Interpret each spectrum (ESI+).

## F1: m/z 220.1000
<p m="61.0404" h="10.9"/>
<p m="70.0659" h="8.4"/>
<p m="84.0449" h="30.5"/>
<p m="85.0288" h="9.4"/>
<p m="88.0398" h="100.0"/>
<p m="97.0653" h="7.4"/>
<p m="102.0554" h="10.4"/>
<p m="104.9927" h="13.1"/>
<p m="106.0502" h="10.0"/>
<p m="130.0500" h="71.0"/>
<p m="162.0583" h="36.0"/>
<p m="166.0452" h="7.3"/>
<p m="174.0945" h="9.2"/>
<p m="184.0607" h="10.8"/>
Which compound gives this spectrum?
C9H18NO3S+; most likely C9H17NO3S as [M+H]+. No structure assigned. Estimated probability 0.96. Observed at 26 s.
Peak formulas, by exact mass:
70.0659: C4H8N+
84.0449: C4H6NO+
85.0288: C4H5O2+
88.0398: C3H6NO2+
97.0653: C6H9O+
102.0554: C4H8NO2+
106.0502: C3H8NO3+
130.0500: C5H8NO3+ (loss of C4H10S)
162.0583: C6H12NO2S+ (loss of C3H6O)
174.0945: C8H16NOS+ (loss of CH2O2)

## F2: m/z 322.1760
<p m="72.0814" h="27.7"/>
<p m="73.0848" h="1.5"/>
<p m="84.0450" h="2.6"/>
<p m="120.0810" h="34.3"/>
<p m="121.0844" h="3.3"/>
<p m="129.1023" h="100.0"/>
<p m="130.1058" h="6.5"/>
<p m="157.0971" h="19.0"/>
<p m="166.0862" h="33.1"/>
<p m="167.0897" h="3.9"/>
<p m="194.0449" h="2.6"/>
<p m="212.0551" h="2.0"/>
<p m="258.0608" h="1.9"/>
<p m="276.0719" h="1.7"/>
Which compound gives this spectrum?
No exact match. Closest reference: Valylphenylalanine, CC(C)C(N)C(=O)NC(Cc1ccccc1)C(=O)O ([M+H]+ 265.1547), shifted by +57.0215 (+C2H3NO). That gives C16H23N3O4 ([M+H]+). The scaffold is a hypothesis. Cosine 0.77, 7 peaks. Observed at 148 s.
Peak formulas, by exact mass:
72.0814: C4H10N+
120.0810: C8H10N+
129.1023: C6H13N2O+
166.0862: C9H12NO2+

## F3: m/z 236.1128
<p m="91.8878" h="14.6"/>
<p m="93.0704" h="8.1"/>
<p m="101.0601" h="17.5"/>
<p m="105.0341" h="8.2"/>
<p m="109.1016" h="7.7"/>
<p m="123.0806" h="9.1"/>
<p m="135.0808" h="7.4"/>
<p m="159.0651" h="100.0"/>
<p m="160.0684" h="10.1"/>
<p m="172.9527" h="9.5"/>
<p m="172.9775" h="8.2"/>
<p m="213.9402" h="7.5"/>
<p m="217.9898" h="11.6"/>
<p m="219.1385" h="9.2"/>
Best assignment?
Ion formula C9H18NO6+; adduct and structure open. Estimated probability 0.90. Observed at 175 s.
Peak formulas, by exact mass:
93.0704: C7H9+
101.0601: C5H9O2+
105.0341: C7H5O+
109.1016: C8H13+
123.0806: C8H11O+
159.0651: C7H11O4+ (loss of C2H7NO2)
Chance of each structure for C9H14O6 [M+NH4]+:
triacetin, CC(=O)OCC(COC(C)=O)OC(C)=O, p=33%
dimethyl 3-acetyloxypentanedioate, COC(=O)CC(CC(=O)OC)OC(C)=O, p=3%
none of these, p=64%

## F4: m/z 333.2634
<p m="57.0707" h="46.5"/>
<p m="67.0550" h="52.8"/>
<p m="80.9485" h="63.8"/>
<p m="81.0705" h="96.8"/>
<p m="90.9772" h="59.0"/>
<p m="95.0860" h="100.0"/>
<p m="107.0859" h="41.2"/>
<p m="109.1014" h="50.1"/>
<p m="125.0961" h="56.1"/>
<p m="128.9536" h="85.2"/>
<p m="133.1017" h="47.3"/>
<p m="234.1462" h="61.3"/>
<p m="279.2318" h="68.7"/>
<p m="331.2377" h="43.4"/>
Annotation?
Ion formula C18H37O5+; adduct and structure open. Estimated probability 0.97. Observed at 261 s.
Peak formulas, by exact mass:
57.0707: C4H9+
67.0550: C5H7+
81.0705: C6H9+
95.0860: C7H11+
107.0859: C8H11+
109.1014: C8H13+
125.0961: C8H13O+
133.1017: C10H13+
279.2318: C18H31O2+ (loss of 3 H2O)

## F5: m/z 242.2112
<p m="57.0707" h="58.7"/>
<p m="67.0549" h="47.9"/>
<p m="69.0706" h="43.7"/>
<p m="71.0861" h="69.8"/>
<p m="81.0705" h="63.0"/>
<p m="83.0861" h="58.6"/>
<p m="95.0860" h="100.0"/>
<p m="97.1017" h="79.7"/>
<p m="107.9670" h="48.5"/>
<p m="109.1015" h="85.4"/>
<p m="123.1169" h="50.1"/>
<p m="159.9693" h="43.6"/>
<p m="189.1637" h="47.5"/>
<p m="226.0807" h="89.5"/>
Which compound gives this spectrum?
Ion formula C14H28NO2+; adduct and structure open. Estimated probability 0.99. Observed at 270 s.
Peak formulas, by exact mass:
57.0707: C4H9+
67.0549: C5H7+
69.0706: C5H9+
71.0861: C5H11+
81.0705: C6H9+
83.0861: C6H11+
95.0860: C7H11+
97.1017: C7H13+
109.1015: C8H13+
123.1169: C9H15+
189.1637: C14H21+ (loss of 2 H2O + NH3)

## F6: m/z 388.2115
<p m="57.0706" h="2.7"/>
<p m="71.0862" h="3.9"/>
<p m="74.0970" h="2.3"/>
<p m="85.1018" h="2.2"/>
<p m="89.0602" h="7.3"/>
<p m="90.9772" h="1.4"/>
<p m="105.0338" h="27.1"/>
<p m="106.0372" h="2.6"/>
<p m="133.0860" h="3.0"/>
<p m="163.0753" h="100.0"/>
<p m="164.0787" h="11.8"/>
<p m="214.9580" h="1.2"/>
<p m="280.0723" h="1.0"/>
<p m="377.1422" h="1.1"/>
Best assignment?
C22H30NO5+; most likely C22H26O5 as [M+NH4]+. No structure assigned. Estimated probability 0.96. Observed at 336 s.
Peak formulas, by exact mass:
105.0338: C7H5O+
163.0753: C10H11O2+

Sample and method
Source: Homo sapiens
Instrument: Q Exactive
Study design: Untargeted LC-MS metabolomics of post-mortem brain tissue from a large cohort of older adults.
Material: brain tissue
Data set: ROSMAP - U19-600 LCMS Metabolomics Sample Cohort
Keywords: brain
